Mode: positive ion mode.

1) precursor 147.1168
very strong [above 50% of base peak]	105.0700 [C8H9+] 119.0856 [C9H11+] 147.1168 [precursor]
strong [15-50%]	91.0544 [C7H7+] 124.0151
medium [4-15%]	67.0545 [C5H7+] 79.0543 [C6H7+] 119.0491
weak [below 4%]	84.0807 93.0697 [C7H9+] 123.9642 128.9520 142.0258 145.1009
-> Composition C11H15+; not identified further. Eluted at 4.0 min.

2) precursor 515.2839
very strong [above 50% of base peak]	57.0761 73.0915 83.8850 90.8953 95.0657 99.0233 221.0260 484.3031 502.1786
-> No annotation. Eluted at 4.0 min.

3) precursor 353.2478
very strong [above 50% of base peak]	353.2484 [precursor]
strong [15-50%]	211.1485 [C16H19+] 335.2370 [C24H31O+]
medium [4-15%]	81.0703 [C6H9+] 119.0859 [C9H11+] 121.1013 [C9H13+] 123.0804 [C8H11O+] 145.1016 [C11H13+] 157.1016 [C12H13+] 159.1172 [C12H15+] 169.1019 [C13H13+] 171.1173 [C13H15+] 175.1114 [C12H15O+] 183.1171 [C14H15+] 197.1329 [C15H17+] 199.1481 [C15H19+] 209.1332 [C16H17+] 225.1636 [C17H21+] 243.1379 [C16H19O2+] 243.1753 [C17H23O+] 307.2426 [C23H31+] 317.2271 [C24H29+]
-> Composition C24H33O2+; not identified further. Likely class: Steroids and steroid derivatives. Eluted at 4.1 min.

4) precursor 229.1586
very strong [above 50% of base peak]	229.1589 [precursor]
strong [15-50%]	105.0701 [C8H9+] 119.0855 [C9H11+] 171.1174 [C13H15+]
medium [4-15%]	79.0547 [C6H7+] 81.0701 [C6H9+] 95.0855 [C7H11+] 107.0866 121.1016 [C9H13+] 159.0807 [C11H11O+] 159.1170 [C12H15+] 169.1013 [C13H13+] 183.1181 187.1491 211.1479 [C16H19+]
-> Composition C16H21O+; not identified further. Eluted at 4.1 min.

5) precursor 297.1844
very strong [above 50% of base peak]	209.1328 [C16H17+] 251.1794 [C19H23+] 297.1855 [precursor]
strong [15-50%]	111.0440 [C6H7O2+] 173.1332 [C13H17+]
medium [4-15%]	113.0596 [C6H9O2+] 147.1168 [C11H15+] 167.0855 [C13H11+] 187.1484 [C14H19+] 197.1333 [C15H17+] 232.9278 237.1271 [C17H17O+]
weak [below 4%]	85.0652 125.0593 131.0851 155.0851 159.1175 181.1009 185.1329 204.9349 210.1362 252.1836
-> Composition C20H25O2+; not identified further. Eluted at 4.1 min.

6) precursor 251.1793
very strong [above 50% of base peak]	209.1328 [C16H17+] 251.1796 [precursor]
strong [15-50%]	167.0856 [C13H11+]
weak [below 4%]	181.1011 [C14H13+] 210.1348 241.3035
-> Composition C19H23+; not identified further. Eluted at 4.1 min.

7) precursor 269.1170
very strong [above 50% of base peak]	175.0755 [C11H11O2+] 269.1173 [precursor]
strong [15-50%]	251.1071 [C17H15O2+]
medium [4-15%]	107.0499 [C7H7O+] 107.0852 [C8H11+] 172.2140 175.8061
-> Composition C17H17O3+; not identified further. Eluted at 4.1 min.
Possible structures (probability): Diphenolic acid, CC(CCC(=O)O)(c1ccc(O)cc1)c1ccc(O)cc1 as [M+H-H2O]+ (0.29); CC(=O)C(=Cc1ccc(O)cc1)Cc1ccc(O)cc1 as [M+H]+ (0.06); none of these (0.65)

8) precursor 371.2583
very strong [above 50% of base peak]	353.2470 [C24H33O2+] 371.2590 [precursor]
strong [15-50%]	81.0702 [C6H9+] 95.0855 [C7H11+] 107.0857 [C8H11+] 119.0854 [C9H11+] 123.0802 [C8H11O+] 133.1012 [C10H13+] 145.1011 [C11H13+] 159.1167 [C12H15+] 225.1642 [C17H21+] 229.1592 [C16H21O+] 243.1745 [C17H23O+] 261.1850 [C17H25O2+] 335.2379 [C24H31O+]
medium [4-15%]	93.0700 [C7H9+] 105.0697 [C8H9+] 121.1013 [C9H13+] 147.1168 [C11H15+] 171.1169 [C13H15+] 185.1331 [C14H17+] 211.1476 [C16H19+]
-> Composition C24H35O3+; not identified further. Likely class: Steroids and steroid derivatives. May be an in-source fragment. Eluted at 4.1 min.

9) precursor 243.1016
very strong [above 50% of base peak]	123.0441 [C7H7O2+] 133.0648 [C9H9O+]
strong [15-50%]	107.0491 [C7H7O+ hydroxybenzyl]
medium [4-15%]	105.0700 [C8H9+] 149.0599 [C9H9O2+] 243.1016 [precursor]
weak [below 4%]	134.0683
-> Level 2: Equol | C15H14O3 | [M+H]+ | c1c(O)ccc2c1OCC(c1ccc(O)cc1)C2. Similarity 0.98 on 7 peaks. Eluted at 4.2 min.

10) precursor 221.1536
very strong [above 50% of base peak]	185.1326 [C14H17+] 221.1538 [precursor]
strong [15-50%]	81.0700 [C6H9+] 93.0700 [C7H9+] 95.0856 [C7H11+] 105.0700 [C8H9+] 107.0857 [C8H11+] 109.0648 [C7H9O+] 119.0858 [C9H11+] 123.0804 [C8H11O+] 133.1010 [C10H13+] 161.1326 [C12H17+] 175.1481 [C13H19+] 203.1432 [C14H19O+]
medium [4-15%]	79.0543 [C6H7+] 83.0492 [C5H7O+] 111.0803 [C7H11O+] 121.1010 [C9H13+] 143.0859 [C11H11+] 147.1172 [C11H15+] 157.1012 [C12H13+] 159.1169 [C12H15+]
-> Composition C14H21O2+; not identified further. Eluted at 4.2 min.

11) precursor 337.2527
very strong [above 50% of base peak]	209.1326 [C16H17+] 319.2420 [C24H31+] 337.2527 [precursor]
strong [15-50%]	227.1432 [C16H19O+]
medium [4-15%]	81.0701 [C6H9+] 85.0650 [C5H9O+] 95.0856 [C7H11+] 107.0857 [C8H11+] 131.0860 [C10H11+] 147.1173 [C11H15+] 157.1013 [C12H13+] 159.1171 [C12H15+] 171.1172 [C13H15+] 183.1166 [C14H15+] 199.1478 [C15H19+] 211.1479 [C16H19+] 223.1483 [C17H19+] 225.1644 [C17H21+] 237.1639 [C18H21+] 263.1799 [C20H23+] 293.2259 [C22H29+] 320.2456
-> Ion formula probably C24H33O+. Eluted at 4.2 min.

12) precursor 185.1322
very strong [above 50% of base peak]	185.1326 [precursor]
strong [15-50%]	143.0856 [C11H11+] 157.1014 [C12H13+]
medium [4-15%]	129.0701 [C10H9+] 156.0936 [C12H12+•] 170.1089 [C13H14+•]
weak [below 4%]	79.0547 84.9598 91.0544 [C7H7+] 93.0697 [C7H9+] 105.0700 [C8H9+] 118.8444 128.0622 131.0857 [C10H11+] 141.0705 142.0776 [C11H10+•] 143.9978 164.8925
-> Composition C14H17+; not identified further. Eluted at 4.2 min.

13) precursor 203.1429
very strong [above 50% of base peak]	185.1325 [C14H17+] 203.1433 [precursor]
strong [15-50%]	143.0856 [C11H11+] 157.1012 [C12H13+]
medium [4-15%]	81.0701 [C6H9+] 91.0544 [C7H7+] 93.0702 [C7H9+] 95.0858 [C7H11+] 105.0699 [C8H9+] 107.0856 [C8H11+] 119.0855 [C9H11+] 129.0704 [C10H9+] 133.1017 [C10H13+] 145.1016 [C11H13+] 147.1172 [C11H15+] 159.1171 [C12H15+] 175.1482 [C13H19+]
weak [below 4%]	97.0653 121.1013 [C9H13+] 123.0808 131.0854 [C10H11+] 161.1328
-> Composition C14H19O+; not identified further. Eluted at 4.2 min.

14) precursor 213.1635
very strong [above 50% of base peak]	213.1639 [precursor]
strong [15-50%]	157.1014 [C12H13+] 171.1170 [C13H15+]
medium [4-15%]	93.0698 [C7H9+] 95.0856 [C7H11+] 105.0699 [C8H9+] 107.0857 [C8H11+] 119.0855 [C9H11+] 131.0856 [C10H11+] 133.1011 [C10H13+] 143.0855 [C11H11+] 145.1012 [C11H13+] 159.1167 [C12H15+] 185.1324 [C14H17+]
weak [below 4%]	69.0702 [C5H9+] 81.0701 [C6H9+] 83.0856 [C6H11+] 91.0542 [C7H7+] 109.1012 [C8H13+] 117.0698 [C9H9+] 121.1014 [C9H13+] 129.0701 [C10H9+]
-> Composition C16H21+; not identified further. Eluted at 4.2 min.

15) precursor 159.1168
very strong [above 50% of base peak]	159.1170 [precursor]
strong [15-50%]	131.0856 [C10H11+]
medium [4-15%]	105.0700 [C8H9+] 117.0699 [C9H9+] 144.0935 [C11H12+•]
weak [below 4%]	67.0546 [C5H7+] 79.0544 [C6H7+] 91.0544 [C7H7+] 93.0698 [C7H9+] 115.0545 119.0855 [C9H11+] 129.0697 [C10H9+] 130.0782 [C10H10+•] 157.1013
-> Composition C12H15+; not identified further. Eluted at 4.2 min.

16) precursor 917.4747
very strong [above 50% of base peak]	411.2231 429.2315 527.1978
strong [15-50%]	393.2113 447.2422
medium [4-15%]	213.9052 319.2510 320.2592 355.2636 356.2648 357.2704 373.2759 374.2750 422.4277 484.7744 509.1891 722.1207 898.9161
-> No annotation. Eluted at 4.3 min.

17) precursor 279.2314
very strong [above 50% of base peak]	67.0546 [C5H7+] 81.0701 [C6H9+] 95.0855 [C7H11+] 279.2318 [precursor]
strong [15-50%]	69.0702 [C5H9+] 79.0544 [C6H7+] 93.0700 [C7H9+] 107.0856 [C8H11+] 109.1013 [C8H13+] 121.1012 [C9H13+] 123.1168 [C9H15+] 135.1168 [C10H15+] 261.2210 [C18H29O+]
medium [4-15%]	83.0857 [C6H11+] 105.0700 [C8H9+] 131.0853 [C10H11+] 133.1012 [C10H13+] 137.1326 [C10H17+] 147.1170 [C11H15+] 149.1325 [C11H17+] 161.1328 [C12H17+] 243.2109 [C18H27+]
-> Composition C18H31O2+; not identified further. Eluted at 4.3 min.

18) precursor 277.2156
very strong [above 50% of base peak]	277.2162 [precursor]
strong [15-50%]	67.0546 [C5H7+] 79.0545 [C6H7+] 81.0701 [C6H9+] 93.0699 [C7H9+] 107.0856 [C8H11+] 121.1011 [C9H13+] 135.1169 [C10H15+] 149.1327 [C11H17+]
medium [4-15%]	55.0547 [C4H7+] 69.0703 [C5H9+] 83.0858 [C6H11+] 91.0541 [C7H7+] 95.0855 [C7H11+] 105.0699 [C8H9+] 109.1014 [C8H13+] 119.0856 [C9H11+] 133.1014 [C10H13+] 147.1169 [C11H15+] 161.1328 [C12H17+] 163.1124 [C11H15O+] 259.2051 [C18H27O+]
-> Composition C18H29O2+; not identified further. Eluted at 4.4 min.

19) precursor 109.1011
very strong [above 50% of base peak]	67.0546 [C5H7+] 109.1012 [precursor]
strong [15-50%]	81.0700 [C6H9+]
medium [4-15%]	55.0547 [C4H7+] 79.0545 [C6H7+] 87.0042
weak [below 4%]	69.0703 90.9479
-> Composition C8H13+; not identified further. Eluted at 4.4 min.

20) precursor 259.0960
very strong [above 50% of base peak]	121.0647 [C8H9O+] 149.0597 [C9H9O2+]
strong [15-50%]	165.0546 [C9H9O3+]
medium [4-15%]	119.0491 [C8H7O+] 137.0596 [C8H9O2+] 213.0909 [C14H13O2+] 259.0962 [precursor]
weak [below 4%]	93.0698 150.0630 241.0858
-> Best structure, with high confidence: O-Desmethylangolensin, CC(C(=O)c1ccc(O)cc1O)c1ccc(O)cc1 (C15H14O4, [M+H]+). Eluted at 4.4 min.
Possible structures for C15H14O4 [M+H]+ (probability): O-Desmethylangolensin, CC(C(=O)c1ccc(O)cc1O)c1ccc(O)cc1 (0.97); none of these (0.03)

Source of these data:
Organism: Mus musculus
Instrument: Q Exactive
Study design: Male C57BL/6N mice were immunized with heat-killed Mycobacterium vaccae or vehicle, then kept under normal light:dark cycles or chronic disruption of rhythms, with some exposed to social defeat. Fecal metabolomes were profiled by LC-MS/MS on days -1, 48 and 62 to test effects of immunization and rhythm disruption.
Strain: C57BL/6N
Social defeat: SD
Material: feces
Latitude and longitude as deposited: 40.10 N, 107.25 W
Treatment: vehicle (borate-buffered saline)
Time: day -1
Method: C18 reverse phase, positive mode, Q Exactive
Setting: normal light:dark cycle
Study: ONR Primary - Stool
Repository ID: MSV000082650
